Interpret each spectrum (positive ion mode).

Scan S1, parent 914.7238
914.7252; 999 [precursor] / 569.4568; 124 [C37H61O4+] / 647.4987; 114 [C43H67O4+] / 897.7300; 74 / 595.4734; 28 [C39H63O4+] / 617.4602; 22 [C41H61O4+] / 615.5014; 21 / 593.4587; 14 / 621.4864; 11 [C41H65O4+] / 601.5175; 10 [C39H69O4+] / 337.2735; 10 [C21H37O3+] / 623.5071; 9 / 603.5309; 9 [C39H71O4+] / 879.7469; 8
What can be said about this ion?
[M+NH4]+ of TG 56:11, C59H92O6 (rule-based lipid annotation). It comes off at 9.6 min.

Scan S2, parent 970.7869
970.7865; 999 [precursor] / 625.5185; 464 [C41H69O4+] / 649.5189; 417 [C43H69O4+] / 953.7634; 238 [C63H101O6+] / 671.5042; 155 [C45H67O4+] / 339.2898; 130 [C21H39O3+] / 623.5057; 112 / 647.5054; 57 [C43H67O4+] / 269.2265; 42 [C20H29+] / 311.2374; 42 [C22H31O+] / 967.6848; 41 / 651.5350; 40 [C43H71O4+] / 287.2372; 37 [C20H31O+] / 203.1791; 36 [C15H23+]
Best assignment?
The ion is C63H104NO6+. Class: Glycerolipids. Estimated probability 0.99. It comes off at 10.1 min.

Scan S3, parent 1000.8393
1000.8332; 999 [precursor] / 655.5667; 77 [C43H75O4+] / 983.8033; 39 [C65H107O6+] / 653.5507; 36 [C43H73O4+] / 102.1283; 33 / 679.5704; 28 / 627.5386; 20 / 651.5318; 19 [C43H71O4+] / 699.5249; 13 [C46H69NO4+•] / 701.5448; 11 / 679.5452; 10 / 649.5320; 9 / 677.5577; 7 / 341.3032; 7 [C21H41O3+]
Annotation?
The ion is C65H110NO6+. Class: Glycerolipids. Estimated probability 0.99. It comes off at 10.5 min.

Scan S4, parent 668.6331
371.3670; 999 [C27H47+] / 668.6338; 741 [precursor] / 651.6080; 483 [C45H79O2+] / 370.3559; 203 / 281.2474; 146 [C18H33O2+] / 245.2272; 139 [C18H29+] / 263.2364; 133 [C18H31O+] / 369.3518; 93 [C27H45+] / 205.1951; 54 [C15H25+] / 149.1322; 52 [C11H17+] / 219.2112; 51 [C16H27+] / 275.2721; 41 [C20H35+] / 259.2414; 40 [C19H31+] / 315.3039; 40
Identity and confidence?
Ion C45H82NO2+, likely [M+NH4]+ of C45H78O2; structure open. Estimated probability 0.95. It comes off at 10.9 min.
Structure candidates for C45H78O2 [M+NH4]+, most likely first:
CCCCCC=CCC=CCCCCCCCC(=O)OC1CCC2(C)C(CCC3C2CCC2(C)C(C(C)CCCC(C)C)CCC32)C1 43%
CCCCCC=CCC=CCCCCCCCC(=O)OCC(C)CCCC(C)C1CCC2C3CCC4CCCCC4(C)C3CCC12C 11%
CCCCCC=CCC=CCCCCCCCC(=O)OC1CCCC2CCC3C4CCC(C(C)CCCC(C)C)C4(C)CCC3C21C 3%
CCC=CCCC=CCCCCCCCCCC(=O)OC1CCC2C(CCC3C2CCC2C(C(C)CCC(CC)C(C)C)CCC23)C1 3%
not listed 40%

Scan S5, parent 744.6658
369.3519; 999 [C27H45+] / 744.6653; 776 [precursor] / 727.6428; 34 / 397.3835; 28 / 135.1188; 22 / 243.2077; 21
What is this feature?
Lipid: CE 24:5 (C51H82O2, [M+NH4]+). It comes off at 11.0 min.

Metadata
Organism: Mus musculus
Material: plasma
Time: 24 weeks of age
Treatment: high-fat diet
Strain: C57BL/6
Title: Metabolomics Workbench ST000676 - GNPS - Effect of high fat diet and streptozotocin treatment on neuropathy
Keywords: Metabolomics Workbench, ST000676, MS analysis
